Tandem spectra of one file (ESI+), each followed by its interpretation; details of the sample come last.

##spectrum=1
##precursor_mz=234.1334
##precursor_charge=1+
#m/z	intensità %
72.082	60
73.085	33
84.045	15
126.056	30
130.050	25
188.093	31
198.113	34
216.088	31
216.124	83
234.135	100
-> Ion formula C10H20NO5+; adduct and structure open. Estimated probability 0.92. It comes off at 2.8 min.
Peak formulas, by exact mass: 72.082 = C4H10N+ | 84.045 = C4H6NO+ | 126.056 = C6H8NO2+ | 130.050 = C5H8NO3+ | 188.093 = C8H14NO4+ | 198.113 = C10H16NO3+ | 216.124 = C10H18NO4+ | 234.135 = C10H20NO5+ precursor

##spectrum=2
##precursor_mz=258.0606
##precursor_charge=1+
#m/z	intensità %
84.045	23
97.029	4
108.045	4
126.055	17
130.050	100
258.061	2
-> Best ion formula, uncertain: C10H12NO7+. Estimated probability 0.53. It comes off at 2.8 min.
Peak formulas, by exact mass: 84.045 = C4H6NO+ | 97.029 = C5H5O2+ | 108.045 = C6H6NO+ | 126.055 = C6H8NO2+ | 130.050 = C5H8NO3+ | 258.061 = C10H12NO7+ precursor

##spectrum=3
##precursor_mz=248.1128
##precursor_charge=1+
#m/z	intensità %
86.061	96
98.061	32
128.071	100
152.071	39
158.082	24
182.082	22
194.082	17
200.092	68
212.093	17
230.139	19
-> Ion formula C10H18NO6+; adduct and structure open. Estimated probability 0.99. It comes off at 2.8 min.
Peak formulas, by exact mass: 86.061 = C4H8NO+ | 98.061 = C5H8NO+ | 128.071 = C6H10NO2+ | 152.071 = C8H10NO2+ | 158.082 = C7H12NO3+ | 182.082 = C9H12NO3+ | 194.082 = C10H12NO3+ | 200.092 = C9H14NO4+ | 212.093 = C10H14NO4+

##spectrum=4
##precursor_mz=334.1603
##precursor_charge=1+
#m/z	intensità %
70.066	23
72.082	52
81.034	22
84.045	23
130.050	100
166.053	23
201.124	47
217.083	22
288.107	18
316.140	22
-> Ion C13H24N3O7+, likely [M+H]+ of C13H23N3O7; structure open. Estimated probability 0.99. It comes off at 2.8 min.
Peak formulas, by exact mass: 70.066 = C4H8N+ | 72.082 = C4H10N+ | 81.034 = C5H5O+ | 84.045 = C4H6NO+ | 130.050 = C5H8NO3+ | 166.053 = C11H6N2+• | 201.124 = C9H17N2O3+ | 217.083 = C8H13N2O5+

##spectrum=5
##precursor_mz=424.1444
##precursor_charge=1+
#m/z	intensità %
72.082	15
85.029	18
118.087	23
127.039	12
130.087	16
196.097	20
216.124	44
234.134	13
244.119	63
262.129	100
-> Formula only (level 4): ion C16H26NO12+; adduct uncertain. It comes off at 2.8 min.
Peak formulas, by exact mass: 85.029 = C4H5O2+ | 127.039 = C6H7O3+ | 196.097 = C10H14NO3+ | 216.124 = C10H18NO4+ | 234.134 = C10H20NO5+ | 244.119 = C11H18NO5+ | 262.129 = C11H20NO6+

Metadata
Source given for the study: cereal vinegar sediment (food)
Mass spectrometer: Q Exactive HF-X
Study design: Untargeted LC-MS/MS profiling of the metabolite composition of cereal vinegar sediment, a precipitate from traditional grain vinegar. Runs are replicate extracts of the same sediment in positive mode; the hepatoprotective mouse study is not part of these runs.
Material: cereal vinegar sediment
Method: positive mode, HSS T3, Q Exactive HF-X
Extract: 80% methanol
Study: LC-MS raw data for cereal vinegar sediments
MassIVE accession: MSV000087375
